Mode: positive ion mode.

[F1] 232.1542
95.0491	42.4 (C6H7O+)
97.0648	90.4 (C6H9O+)
99.0440	100.0 (C5H7O2+)
109.0648	33.8 (C7H9O+)
137.0598	50.5 (C8H9O2+)
151.0754	38.2 (C9H11O2+)
155.0704	33.2 (C8H11O3+)
179.0704	35.7
197.0807	73.8
215.0914	48.4
Interpretation: Likely formula C11H18O4 ([M+NH4]+, ion C11H22NO4+). Estimated probability 0.95. RT = 49 s

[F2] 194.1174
58.0656	10.2 (C3H8N+)
59.0496	7.5 (C3H7O+)
87.0441	8.0 (C4H7O2+)
89.0597	9.4
107.0854	12.1 (C8H11+)
135.0440	33.4 (C8H7O2+)
135.0803	12.7
138.0661	19.6
149.0961	14.1 (C10H13O+)
194.1175	100.0 (C11H16NO2+ precursor)
Interpretation: Composition C11H16NO2+; not identified further. Estimated probability 0.99. RT = 41 s

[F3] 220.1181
85.0648	10.8 (C5H9O+)
90.0550	100.0 (C3H8NO2+)
116.0342	15.6 (C4H6NO3+)
124.0758	10.2 (C7H10NO+)
125.0598	10.7 (C7H9O2+)
167.0705	13.9 (C9H11O3+)
184.0968	22.7 (C9H14NO3+)
185.0811	24.6 (C9H13O4+)
202.1072	33.7 (C9H16NO4+)
220.1161	32.9 (C9H18NO5+ precursor)
Interpretation: Composition C9H18NO5+; not identified further. Estimated probability 1.00. RT = 33 s

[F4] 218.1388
69.0702	11.4 (C5H9+)
87.0441	14.3 (C4H7O2+)
95.0491	12.0 (C6H7O+)
97.0648	10.5 (C6H9O+)
98.0965	13.0 (C6H12N+)
104.0704	13.2 (C4H10NO2+)
111.0806	19.3 (C7H11O+)
172.1332	100.0 (C9H18NO2+)
183.1016	10.4 (C10H15O3+)
189.0434	16.7
Interpretation: Composition C10H20NO4+; not identified further. Likely class: Carboxylic acids and derivatives. Estimated probability 1.00. RT = 47 s

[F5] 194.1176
58.0656	7.5 (C3H8N+)
87.0442	33.8 (C4H7O2+)
99.0441	8.7 (C5H7O2+)
107.0856	6.0 (C8H11+)
108.0808	57.6 (C7H10N+)
135.0441	25.2 (C8H7O2+)
135.0804	5.2
138.0661	8.3
173.0122	6.0
194.1177	100.0 (C11H16NO2+ precursor)
Interpretation: Composition C11H16NO2+; not identified further. Estimated probability 0.99. RT = 26 s

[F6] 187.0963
81.0700	43.4 (C6H9+)
95.0855	26.6 (C7H11+)
97.0648	31.0 (C6H9O+)
99.0440	100.0 (C5H7O2+)
109.0648	34.5 (C7H9O+)
111.0441	26.2 (C6H7O2+)
123.0804	45.8
127.0390	27.1 (C6H7O3+)
141.0910	52.1 (C8H13O2+)
169.0497	26.7
Interpretation: Composition C9H15O4+; not identified further. Estimated probability 1.00. RT = 33 s

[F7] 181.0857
93.0699	42.0 (C7H9+)
95.0491	53.9 (C6H7O+)
99.0440	46.8 (C5H7O2+)
121.0648	56.2 (C8H9O+)
123.0441	43.0 (C7H7O2+)
135.0804	100.0
137.0598	45.6 (C8H9O2+)
139.0753	67.2 (C8H11O2+)
163.0753	68.6 (C10H11O2+)
181.0853	83.9 (C10H13O3+ precursor)
Interpretation: Level 4: C10H13O3+. RT = 34 s

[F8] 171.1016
81.0700	36.1 (C6H9+)
95.0491	100.0 (C6H7O+)
109.0648	56.5 (C7H9O+)
111.0441	28.7 (C6H7O2+)
111.0804	29.1 (C7H11O+)
124.0757	37.5
125.0597	69.7 (C7H9O2+)
125.0961	33.3
143.1067	40.4 (C8H15O2+)
153.0910	40.9 (C9H13O2+)
Interpretation: Composition C9H15O3+; not identified further. Estimated probability 1.00. RT = 28 s

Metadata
Organism: Homo sapiens
Acquired on: Q Exactive
Study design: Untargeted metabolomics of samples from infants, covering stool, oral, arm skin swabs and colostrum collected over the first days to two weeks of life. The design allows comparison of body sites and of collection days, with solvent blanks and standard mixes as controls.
Extract: ethanol-water (9:1)
Method: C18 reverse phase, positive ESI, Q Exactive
Time: day 6
Material: oral cavity swab
